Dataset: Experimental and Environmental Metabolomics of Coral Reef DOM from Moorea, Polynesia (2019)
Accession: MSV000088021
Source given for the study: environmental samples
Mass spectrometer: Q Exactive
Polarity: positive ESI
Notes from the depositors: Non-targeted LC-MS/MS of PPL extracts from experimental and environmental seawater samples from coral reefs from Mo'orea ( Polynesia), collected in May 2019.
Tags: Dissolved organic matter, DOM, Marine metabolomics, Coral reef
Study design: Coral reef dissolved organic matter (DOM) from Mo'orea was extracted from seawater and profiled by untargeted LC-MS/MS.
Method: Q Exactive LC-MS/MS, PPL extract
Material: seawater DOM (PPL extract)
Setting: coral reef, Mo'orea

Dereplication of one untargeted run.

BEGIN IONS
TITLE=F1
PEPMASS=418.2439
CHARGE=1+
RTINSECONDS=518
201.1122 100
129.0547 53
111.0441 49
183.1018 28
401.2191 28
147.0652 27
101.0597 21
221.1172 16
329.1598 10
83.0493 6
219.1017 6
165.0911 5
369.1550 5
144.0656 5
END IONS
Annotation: The ion is C20H36NO8+. Estimated probability 1.00.
Assigned peaks: 83.0493 = C5H7O+; 101.0597 = C5H9O2+; 111.0441 = C6H7O2+; 129.0547 = C6H9O3+; 147.0652 = C6H11O4+; 165.0911 = C10H13O2+; 183.1018 = C10H15O3+; 201.1122 = C10H17O4+; 219.1017 = C13H15O3+; 221.1172 = C13H17O3+; 329.1598 = C16H25O7+

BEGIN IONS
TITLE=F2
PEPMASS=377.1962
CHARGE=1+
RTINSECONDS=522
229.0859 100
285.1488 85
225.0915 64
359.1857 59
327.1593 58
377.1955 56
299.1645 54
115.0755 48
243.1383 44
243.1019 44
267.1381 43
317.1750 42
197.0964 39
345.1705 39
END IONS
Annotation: The ion is C21H29O6+. Estimated probability 1.00.
Assigned peaks: 115.0755 = C6H11O2+; 197.0964 = C14H13O+; 229.0859 = C14H13O3+; 243.1019 = C15H15O3+; 243.1383 = C16H19O2+; 267.1381 = C18H19O2+; 285.1488 = C18H21O3+; 299.1645 = C19H23O3+; 317.1750 = C19H25O4+; 327.1593 = C20H23O4+; 345.1705 = C20H25O5+; 359.1857 = C21H27O5+; 377.1955 = precursor

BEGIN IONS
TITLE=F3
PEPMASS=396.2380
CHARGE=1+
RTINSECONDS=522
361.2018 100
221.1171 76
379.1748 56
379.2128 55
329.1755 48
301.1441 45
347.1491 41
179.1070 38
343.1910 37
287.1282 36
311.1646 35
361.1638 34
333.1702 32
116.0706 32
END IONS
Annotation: The ion is C21H34NO6+. Estimated probability 0.97.
Assigned peaks: 179.1070 = C11H15O2+; 221.1171 = C13H17O3+; 301.1441 = C18H21O4+; 311.1646 = C20H23O3+; 329.1755 = C20H25O4+; 333.1702 = C19H25O5+; 343.1910 = C21H27O4+; 361.2018 = C21H29O5+; 379.2128 = C21H31O6+

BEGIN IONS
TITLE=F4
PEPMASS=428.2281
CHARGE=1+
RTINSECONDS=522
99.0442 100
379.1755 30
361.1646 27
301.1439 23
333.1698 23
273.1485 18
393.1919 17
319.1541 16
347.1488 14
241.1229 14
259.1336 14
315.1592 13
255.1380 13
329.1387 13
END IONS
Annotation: C21H34NO8+; most likely C21H30O8 as [M+NH4]+. No structure assigned. Estimated probability 0.94.
Assigned peaks: 99.0442 = C5H7O2+; 301.1439 = C18H21O4+; 315.1592 = C19H23O4+; 319.1541 = C18H23O5+; 329.1387 = C19H21O5+; 333.1698 = C19H25O5+; 347.1488 = C19H23O6+; 361.1646 = C20H25O6+; 379.1755 = C20H27O7+; 393.1919 = C21H29O7+

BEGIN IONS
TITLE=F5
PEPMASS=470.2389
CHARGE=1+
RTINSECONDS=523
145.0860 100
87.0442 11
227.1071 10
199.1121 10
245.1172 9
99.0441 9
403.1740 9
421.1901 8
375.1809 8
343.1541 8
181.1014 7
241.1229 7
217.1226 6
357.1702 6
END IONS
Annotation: C23H36NO9+; most likely C23H32O9 as [M+NH4]+. No structure assigned. Estimated probability 0.91.
Assigned peaks: 87.0442 = C4H7O2+; 99.0441 = C5H7O2+; 145.0860 = C7H13O3+; 181.1014 = C14H13+; 199.1121 = C14H15O+; 217.1226 = C14H17O2+; 227.1071 = C15H15O2+; 241.1229 = C16H17O2+; 245.1172 = C15H17O3+; 343.1541 = C20H23O5+; 357.1702 = C21H25O5+; 375.1809 = C21H27O6+

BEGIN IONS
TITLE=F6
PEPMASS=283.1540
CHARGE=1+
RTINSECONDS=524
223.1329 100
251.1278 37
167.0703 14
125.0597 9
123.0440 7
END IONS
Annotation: The ion is C15H23O5+. Estimated probability 1.00.
Assigned peaks: 123.0440 = C7H7O2+; 125.0597 = C7H9O2+; 167.0703 = C9H11O3+; 223.1329 = C13H19O3+; 251.1278 = C14H19O4+

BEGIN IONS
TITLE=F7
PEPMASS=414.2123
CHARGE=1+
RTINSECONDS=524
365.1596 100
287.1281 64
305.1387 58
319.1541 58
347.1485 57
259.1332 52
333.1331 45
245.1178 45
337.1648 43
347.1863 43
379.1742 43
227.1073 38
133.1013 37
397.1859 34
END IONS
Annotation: C20H32NO8+; most likely C20H28O8 as [M+NH4]+. No structure assigned. Estimated probability 0.97.
Assigned peaks: 133.1013 = C10H13+; 227.1073 = C15H15O2+; 287.1281 = C17H19O4+; 305.1387 = C17H21O5+; 319.1541 = C18H23O5+; 333.1331 = C18H21O6+; 337.1648 = C18H25O6+; 347.1485 = C19H23O6+; 365.1596 = C19H25O7+; 379.1742 = C20H27O7+; 397.1859 = C20H29O8+

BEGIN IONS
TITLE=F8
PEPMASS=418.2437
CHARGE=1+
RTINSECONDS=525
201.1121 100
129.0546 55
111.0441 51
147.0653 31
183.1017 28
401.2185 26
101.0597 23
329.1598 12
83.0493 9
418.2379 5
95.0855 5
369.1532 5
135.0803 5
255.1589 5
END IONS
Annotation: The ion is C20H36NO8+. Estimated probability 1.00.
Assigned peaks: 83.0493 = C5H7O+; 95.0855 = C7H11+; 101.0597 = C5H9O2+; 111.0441 = C6H7O2+; 129.0546 = C6H9O3+; 135.0803 = C9H11O+; 147.0653 = C6H11O4+; 183.1017 = C10H15O3+; 201.1121 = C10H17O4+; 255.1589 = C14H23O4+; 329.1598 = C16H25O7+

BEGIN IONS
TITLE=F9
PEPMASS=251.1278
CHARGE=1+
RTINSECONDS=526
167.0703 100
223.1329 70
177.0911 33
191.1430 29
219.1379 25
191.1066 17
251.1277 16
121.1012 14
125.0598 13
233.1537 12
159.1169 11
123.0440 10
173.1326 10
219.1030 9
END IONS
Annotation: The ion is C14H19O4+. Estimated probability 1.00.
Assigned peaks: 121.1012 = C9H13+; 123.0440 = C7H7O2+; 125.0598 = C7H9O2+; 159.1169 = C12H15+; 167.0703 = C9H11O3+; 173.1326 = C13H17+; 177.0911 = C11H13O2+; 191.1066 = C12H15O2+; 223.1329 = C13H19O3+; 251.1277 = precursor

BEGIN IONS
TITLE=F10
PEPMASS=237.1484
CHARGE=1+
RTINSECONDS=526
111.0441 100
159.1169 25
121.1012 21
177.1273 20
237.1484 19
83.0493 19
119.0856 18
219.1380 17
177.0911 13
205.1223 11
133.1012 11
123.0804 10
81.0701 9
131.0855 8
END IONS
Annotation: The ion is C14H21O3+. Estimated probability 1.00.
Assigned peaks: 81.0701 = C6H9+; 83.0493 = C5H7O+; 111.0441 = C6H7O2+; 119.0856 = C9H11+; 121.1012 = C9H13+; 123.0804 = C8H11O+; 131.0855 = C10H11+; 133.1012 = C10H13+; 159.1169 = C12H15+; 177.0911 = C11H13O2+; 177.1273 = C12H17O+; 205.1223 = C13H17O2+; 219.1380 = C14H19O2+; 237.1484 = precursor

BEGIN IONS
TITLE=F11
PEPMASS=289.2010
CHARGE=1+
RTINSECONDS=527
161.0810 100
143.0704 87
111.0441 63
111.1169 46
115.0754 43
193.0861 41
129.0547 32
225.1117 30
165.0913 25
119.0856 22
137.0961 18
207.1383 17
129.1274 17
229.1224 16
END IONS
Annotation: C15H29O5+; most likely C15H28O5 as [M+H]+. No structure assigned. Estimated probability 0.95.
Assigned peaks: 111.0441 = C6H7O2+; 111.1169 = C8H15+; 115.0754 = C6H11O2+; 119.0856 = C9H11+; 129.0547 = C6H9O3+; 129.1274 = C8H17O+; 137.0961 = C9H13O+; 143.0704 = C7H11O3+; 161.0810 = C7H13O4+; 207.1383 = C13H19O2+

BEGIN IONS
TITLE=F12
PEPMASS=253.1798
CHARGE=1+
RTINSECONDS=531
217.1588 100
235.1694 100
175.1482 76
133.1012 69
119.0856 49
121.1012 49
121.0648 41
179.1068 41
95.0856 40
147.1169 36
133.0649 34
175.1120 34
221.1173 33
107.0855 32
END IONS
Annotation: C15H25O3+; most likely C15H24O3 as [M+H]+. No structure assigned. Estimated probability 0.96.
Assigned peaks: 95.0856 = C7H11+; 107.0855 = C8H11+; 119.0856 = C9H11+; 121.0648 = C8H9O+; 121.1012 = C9H13+; 133.0649 = C9H9O+; 133.1012 = C10H13+; 147.1169 = C11H15+; 175.1120 = C12H15O+; 175.1482 = C13H19+; 179.1068 = C11H15O2+; 217.1588 = C15H21O+; 235.1694 = C15H23O2+

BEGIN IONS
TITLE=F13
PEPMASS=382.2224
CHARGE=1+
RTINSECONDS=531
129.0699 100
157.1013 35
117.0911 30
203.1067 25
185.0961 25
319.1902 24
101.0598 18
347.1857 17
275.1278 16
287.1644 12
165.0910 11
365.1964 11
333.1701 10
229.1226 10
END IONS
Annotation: C20H32NO6+; most likely C20H28O6 as [M+NH4]+. No structure assigned. Estimated probability 0.94.
Assigned peaks: 101.0598 = C5H9O2+; 117.0911 = C6H13O2+; 129.0699 = C10H9+; 157.1013 = C12H13+; 165.0910 = C10H13O2+; 185.0961 = C13H13O+; 203.1067 = C13H15O2+; 287.1644 = C18H23O3+; 319.1902 = C19H27O4+; 333.1701 = C19H25O5+; 347.1857 = C20H27O5+; 365.1964 = C20H29O6+

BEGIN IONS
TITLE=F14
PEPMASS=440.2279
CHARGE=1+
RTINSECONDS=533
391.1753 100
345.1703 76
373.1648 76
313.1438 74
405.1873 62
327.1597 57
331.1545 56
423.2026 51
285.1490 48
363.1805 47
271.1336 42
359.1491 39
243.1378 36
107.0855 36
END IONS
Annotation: C22H34NO8+; most likely C22H30O8 as [M+NH4]+. No structure assigned. Estimated probability 0.95.
Assigned peaks: 107.0855 = C8H11+; 243.1378 = C16H19O2+; 313.1438 = C19H21O4+; 327.1597 = C20H23O4+; 331.1545 = C19H23O5+; 345.1703 = C20H25O5+; 359.1491 = C20H23O6+; 363.1805 = C20H27O6+; 373.1648 = C21H25O6+; 391.1753 = C21H27O7+; 423.2026 = C22H31O8+

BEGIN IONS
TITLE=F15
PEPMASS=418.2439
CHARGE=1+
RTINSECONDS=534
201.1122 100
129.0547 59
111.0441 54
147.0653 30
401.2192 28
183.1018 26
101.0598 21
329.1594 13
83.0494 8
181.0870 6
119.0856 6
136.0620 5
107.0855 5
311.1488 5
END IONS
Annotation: The ion is C20H36NO8+. Estimated probability 1.00.
Assigned peaks: 83.0494 = C5H7O+; 101.0598 = C5H9O2+; 107.0855 = C8H11+; 111.0441 = C6H7O2+; 119.0856 = C9H11+; 129.0547 = C6H9O3+; 147.0653 = C6H11O4+; 181.0870 = C10H13O3+; 183.1018 = C10H15O3+; 201.1122 = C10H17O4+; 329.1594 = C16H25O7+

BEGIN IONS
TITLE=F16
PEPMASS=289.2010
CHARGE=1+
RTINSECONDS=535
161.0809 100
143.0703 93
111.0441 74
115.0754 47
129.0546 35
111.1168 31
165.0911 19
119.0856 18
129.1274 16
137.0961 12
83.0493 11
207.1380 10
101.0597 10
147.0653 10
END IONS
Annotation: C15H29O5+; most likely C15H28O5 as [M+H]+. No structure assigned. Estimated probability 0.96.
Assigned peaks: 83.0493 = C5H7O+; 101.0597 = C5H9O2+; 111.0441 = C6H7O2+; 111.1168 = C8H15+; 115.0754 = C6H11O2+; 119.0856 = C9H11+; 129.0546 = C6H9O3+; 129.1274 = C8H17O+; 137.0961 = C9H13O+; 143.0703 = C7H11O3+; 147.0653 = C6H11O4+; 161.0809 = C7H13O4+; 207.1380 = C13H19O2+
Chance of each structure for C15H28O5 [M+H]+: O=C(O)CCCCCC(=O)OCCCCCCCCO (in silico), p=0.09; COC(=O)CCCCC(=O)OCCCCCCCCO (in silico), p=0.06; something else, p=0.85

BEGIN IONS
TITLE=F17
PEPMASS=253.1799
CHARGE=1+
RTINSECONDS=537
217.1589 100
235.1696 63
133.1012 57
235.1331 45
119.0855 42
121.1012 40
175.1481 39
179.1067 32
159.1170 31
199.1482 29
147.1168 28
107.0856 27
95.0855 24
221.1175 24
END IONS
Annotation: The ion is C15H25O3+. Estimated probability 1.00.
Assigned peaks: 95.0855 = C7H11+; 107.0856 = C8H11+; 119.0855 = C9H11+; 121.1012 = C9H13+; 133.1012 = C10H13+; 147.1168 = C11H15+; 159.1170 = C12H15+; 175.1481 = C13H19+; 179.1067 = C11H15O2+; 199.1482 = C15H19+; 217.1589 = C15H21O+; 235.1696 = C15H23O2+

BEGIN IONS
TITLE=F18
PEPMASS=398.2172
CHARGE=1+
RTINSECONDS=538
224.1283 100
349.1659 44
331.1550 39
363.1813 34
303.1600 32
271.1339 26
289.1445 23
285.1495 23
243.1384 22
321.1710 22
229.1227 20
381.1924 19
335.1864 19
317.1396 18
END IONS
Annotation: The ion is C20H32NO7+. Estimated probability 1.00.
Assigned peaks: 224.1283 = C12H18NO3+; 271.1339 = C17H19O3+; 285.1495 = C18H21O3+; 289.1445 = C17H21O4+; 303.1600 = C18H23O4+; 331.1550 = C19H23O5+; 335.1864 = C19H27O5+; 363.1813 = C20H27O6+

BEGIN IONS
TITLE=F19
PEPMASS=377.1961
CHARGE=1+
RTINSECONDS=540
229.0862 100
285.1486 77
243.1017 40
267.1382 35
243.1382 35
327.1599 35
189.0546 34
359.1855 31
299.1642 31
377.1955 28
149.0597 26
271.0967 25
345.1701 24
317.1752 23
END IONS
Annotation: The ion is C21H29O6+. Estimated probability 1.00.
Assigned peaks: 149.0597 = C9H9O2+; 189.0546 = C11H9O3+; 229.0862 = C14H13O3+; 243.1017 = C15H15O3+; 243.1382 = C16H19O2+; 267.1382 = C18H19O2+; 285.1486 = C18H21O3+; 299.1642 = C19H23O3+; 317.1752 = C19H25O4+; 327.1599 = C20H23O4+; 345.1701 = C20H25O5+; 359.1855 = C21H27O5+; 377.1955 = precursor

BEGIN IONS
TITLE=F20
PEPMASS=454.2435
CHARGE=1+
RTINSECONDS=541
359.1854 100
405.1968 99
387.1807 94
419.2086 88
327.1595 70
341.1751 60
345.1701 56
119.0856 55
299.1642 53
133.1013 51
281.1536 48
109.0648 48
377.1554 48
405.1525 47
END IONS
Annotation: C23H36NO8+; most likely C23H32O8 as [M+NH4]+. No structure assigned. Class: Prenol lipids. Estimated probability 0.96.
Assigned peaks: 109.0648 = C7H9O+; 119.0856 = C9H11+; 133.1013 = C10H13+; 327.1595 = C20H23O4+; 341.1751 = C21H25O4+; 345.1701 = C20H25O5+; 359.1854 = C21H27O5+; 387.1807 = C22H27O6+

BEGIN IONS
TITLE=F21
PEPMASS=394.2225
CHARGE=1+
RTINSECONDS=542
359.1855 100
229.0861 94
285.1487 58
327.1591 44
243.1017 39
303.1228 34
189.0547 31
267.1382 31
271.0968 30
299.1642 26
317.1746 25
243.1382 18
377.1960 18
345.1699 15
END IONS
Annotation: C21H32NO6+; most likely C21H28O6 as [M+NH4]+. No structure assigned. Estimated probability 0.90.
Assigned peaks: 189.0547 = C11H9O3+; 243.1382 = C16H19O2+; 267.1382 = C18H19O2+; 285.1487 = C18H21O3+; 299.1642 = C19H23O3+; 317.1746 = C19H25O4+; 327.1591 = C20H23O4+; 345.1699 = C20H25O5+; 359.1855 = C21H27O5+; 377.1960 = C21H29O6+

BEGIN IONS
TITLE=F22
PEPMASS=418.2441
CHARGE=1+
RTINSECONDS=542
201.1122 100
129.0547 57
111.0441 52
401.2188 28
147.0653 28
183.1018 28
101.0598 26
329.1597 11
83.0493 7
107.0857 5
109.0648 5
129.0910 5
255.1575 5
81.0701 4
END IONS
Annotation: The ion is C20H36NO8+. Estimated probability 1.00.
Assigned peaks: 81.0701 = C6H9+; 83.0493 = C5H7O+; 101.0598 = C5H9O2+; 107.0857 = C8H11+; 109.0648 = C7H9O+; 111.0441 = C6H7O2+; 129.0547 = C6H9O3+; 129.0910 = C7H13O2+; 147.0653 = C6H11O4+; 183.1018 = C10H15O3+; 201.1122 = C10H17O4+; 329.1597 = C16H25O7+

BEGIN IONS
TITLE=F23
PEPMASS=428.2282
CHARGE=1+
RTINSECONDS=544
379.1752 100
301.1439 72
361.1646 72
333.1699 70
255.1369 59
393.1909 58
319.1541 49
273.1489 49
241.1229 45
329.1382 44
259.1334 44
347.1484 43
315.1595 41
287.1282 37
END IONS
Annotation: C21H34NO8+; most likely C21H30O8 as [M+NH4]+. No structure assigned. Estimated probability 0.97.
Assigned peaks: 301.1439 = C18H21O4+; 315.1595 = C19H23O4+; 319.1541 = C18H23O5+; 329.1382 = C19H21O5+; 333.1699 = C19H25O5+; 347.1484 = C19H23O6+; 361.1646 = C20H25O6+; 379.1752 = C20H27O7+; 393.1909 = C21H29O7+

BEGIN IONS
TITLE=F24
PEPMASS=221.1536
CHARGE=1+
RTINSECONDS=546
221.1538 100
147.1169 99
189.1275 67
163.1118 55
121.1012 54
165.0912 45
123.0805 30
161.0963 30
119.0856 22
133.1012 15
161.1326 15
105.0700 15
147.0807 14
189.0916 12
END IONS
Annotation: The ion is C14H21O2+. Estimated probability 1.00.
Assigned peaks: 105.0700 = C8H9+; 119.0856 = C9H11+; 121.1012 = C9H13+; 123.0805 = C8H11O+; 133.1012 = C10H13+; 147.0807 = C10H11O+; 147.1169 = C11H15+; 161.0963 = C11H13O+; 161.1326 = C12H17+; 163.1118 = C11H15O+; 165.0912 = C10H13O2+; 189.1275 = C13H17O+; 221.1538 = precursor

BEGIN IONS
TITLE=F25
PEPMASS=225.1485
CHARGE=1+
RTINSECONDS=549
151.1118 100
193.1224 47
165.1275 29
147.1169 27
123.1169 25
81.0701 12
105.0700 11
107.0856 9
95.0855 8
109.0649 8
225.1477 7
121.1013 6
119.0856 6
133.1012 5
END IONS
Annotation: C13H21O3+; most likely C13H20O3 as [M+H]+. No structure assigned. Estimated probability 0.99.
Assigned peaks: 81.0701 = C6H9+; 95.0855 = C7H11+; 105.0700 = C8H9+; 107.0856 = C8H11+; 109.0649 = C7H9O+; 119.0856 = C9H11+; 121.1013 = C9H13+; 123.1169 = C9H15+; 133.1012 = C10H13+; 147.1169 = C11H15+; 151.1118 = C10H15O+; 165.1275 = C11H17O+; 193.1224 = C12H17O2+; 225.1477 = precursor

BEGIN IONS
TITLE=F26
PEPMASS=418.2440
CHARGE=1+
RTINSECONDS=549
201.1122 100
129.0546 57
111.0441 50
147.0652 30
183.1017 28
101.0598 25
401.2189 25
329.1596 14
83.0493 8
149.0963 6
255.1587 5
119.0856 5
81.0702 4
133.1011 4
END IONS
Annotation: The ion is C20H36NO8+. Estimated probability 1.00.
Assigned peaks: 81.0702 = C6H9+; 83.0493 = C5H7O+; 101.0598 = C5H9O2+; 111.0441 = C6H7O2+; 119.0856 = C9H11+; 129.0546 = C6H9O3+; 133.1011 = C10H13+; 147.0652 = C6H11O4+; 149.0963 = C10H13O+; 183.1017 = C10H15O3+; 201.1122 = C10H17O4+; 255.1587 = C14H23O4+; 329.1596 = C16H25O7+

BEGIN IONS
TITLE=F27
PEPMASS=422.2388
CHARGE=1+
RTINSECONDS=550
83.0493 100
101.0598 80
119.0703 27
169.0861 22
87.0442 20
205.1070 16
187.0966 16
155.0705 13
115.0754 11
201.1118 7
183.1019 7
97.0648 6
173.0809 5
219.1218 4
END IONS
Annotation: C19H36NO9+; most likely C19H32O9 as [M+NH4]+. No structure assigned. Estimated probability 0.94.
Assigned peaks: 83.0493 = C5H7O+; 87.0442 = C4H7O2+; 97.0648 = C6H9O+; 101.0598 = C5H9O2+; 115.0754 = C6H11O2+; 119.0703 = C5H11O3+; 155.0705 = C8H11O3+; 169.0861 = C9H13O3+; 173.0809 = C8H13O4+; 183.1019 = C10H15O3+; 187.0966 = C9H15O4+; 201.1118 = C10H17O4+; 205.1070 = C9H17O5+

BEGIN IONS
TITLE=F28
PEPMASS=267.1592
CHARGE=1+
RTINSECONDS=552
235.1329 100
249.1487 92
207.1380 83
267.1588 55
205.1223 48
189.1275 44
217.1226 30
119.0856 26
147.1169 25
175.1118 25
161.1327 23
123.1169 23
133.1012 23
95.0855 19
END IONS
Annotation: The ion is C15H23O4+. Estimated probability 1.00.
Assigned peaks: 95.0855 = C7H11+; 119.0856 = C9H11+; 123.1169 = C9H15+; 133.1012 = C10H13+; 147.1169 = C11H15+; 161.1327 = C12H17+; 175.1118 = C12H15O+; 189.1275 = C13H17O+; 205.1223 = C13H17O2+; 207.1380 = C13H19O2+; 217.1226 = C14H17O2+; 235.1329 = C14H19O3+; 249.1487 = C15H21O3+; 267.1588 = precursor

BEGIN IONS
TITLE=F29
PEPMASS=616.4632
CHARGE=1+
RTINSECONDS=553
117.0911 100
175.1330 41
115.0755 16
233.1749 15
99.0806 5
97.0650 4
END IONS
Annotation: [M+NH4]+ of C30H62O11: PPG (10), CC(O)COC(C)COC(C)COC(C)COC(C)COC(C)COC(C)COC(C)COC(C)COC(C)CO, or an isomer much like it. Class: Organooxygen compounds. Estimated probability 0.92.
Assigned peaks: 97.0650 = C6H9O+; 99.0806 = C6H11O+; 115.0755 = C6H11O2+; 117.0911 = C6H13O2+; 175.1330 = C9H19O3+; 233.1749 = C12H25O4+
Chance of each structure for C30H62O11 [M+NH4]+: PPG (10), CC(O)COC(C)COC(C)COC(C)COC(C)COC(C)COC(C)COC(C)COC(C)COC(C)CO, p=0.47; CC(O)COC(C)COC(C)COC(C)COC(C)COCC(C)OCC(C)OCC(C)OCC(C)OCC(C)O, p=0.10; something else, p=0.43

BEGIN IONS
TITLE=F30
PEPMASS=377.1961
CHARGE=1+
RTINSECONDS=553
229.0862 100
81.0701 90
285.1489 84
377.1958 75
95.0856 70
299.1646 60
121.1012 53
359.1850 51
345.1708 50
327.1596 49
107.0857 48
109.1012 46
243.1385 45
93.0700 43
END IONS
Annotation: The ion is C21H29O6+. Estimated probability 1.00.
Assigned peaks: 81.0701 = C6H9+; 93.0700 = C7H9+; 95.0856 = C7H11+; 107.0857 = C8H11+; 109.1012 = C8H13+; 121.1012 = C9H13+; 229.0862 = C14H13O3+; 243.1385 = C16H19O2+; 285.1489 = C18H21O3+; 299.1646 = C19H23O3+; 327.1596 = C20H23O4+; 345.1708 = C20H25O5+; 359.1850 = C21H27O5+; 377.1958 = precursor

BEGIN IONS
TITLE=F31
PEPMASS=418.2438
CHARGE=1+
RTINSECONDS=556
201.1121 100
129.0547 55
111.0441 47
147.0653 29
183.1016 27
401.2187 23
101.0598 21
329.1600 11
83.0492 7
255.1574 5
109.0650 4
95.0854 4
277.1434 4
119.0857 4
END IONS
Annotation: The ion is C20H36NO8+. Estimated probability 1.00.
Assigned peaks: 83.0492 = C5H7O+; 95.0854 = C7H11+; 101.0598 = C5H9O2+; 109.0650 = C7H9O+; 111.0441 = C6H7O2+; 119.0857 = C9H11+; 129.0547 = C6H9O3+; 147.0653 = C6H11O4+; 183.1016 = C10H15O3+; 201.1121 = C10H17O4+; 329.1600 = C16H25O7+

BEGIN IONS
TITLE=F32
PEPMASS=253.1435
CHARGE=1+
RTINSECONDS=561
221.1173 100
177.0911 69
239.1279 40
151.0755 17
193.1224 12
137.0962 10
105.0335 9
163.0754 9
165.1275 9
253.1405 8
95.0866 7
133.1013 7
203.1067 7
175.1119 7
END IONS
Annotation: C14H21O4+; most likely C14H20O4 as [M+H]+. No structure assigned. Estimated probability 0.94.
Assigned peaks: 105.0335 = C7H5O+; 133.1013 = C10H13+; 137.0962 = C9H13O+; 151.0755 = C9H11O2+; 163.0754 = C10H11O2+; 165.1275 = C11H17O+; 175.1119 = C12H15O+; 177.0911 = C11H13O2+; 193.1224 = C12H17O2+; 203.1067 = C13H15O2+; 221.1173 = C13H17O3+; 239.1279 = C13H19O4+

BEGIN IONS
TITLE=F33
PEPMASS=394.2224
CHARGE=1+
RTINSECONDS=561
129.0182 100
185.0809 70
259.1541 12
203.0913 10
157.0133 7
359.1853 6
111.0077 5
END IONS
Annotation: C21H32NO6+; most likely C21H28O6 as [M+NH4]+. No structure assigned. Estimated probability 0.89.
Assigned peaks: 111.0077 = C5H3O3+; 129.0182 = C5H5O4+; 157.0133 = C6H5O5+; 185.0809 = C9H13O4+; 203.0913 = C9H15O5+; 259.1541 = C13H23O5+; 359.1853 = C21H27O5+
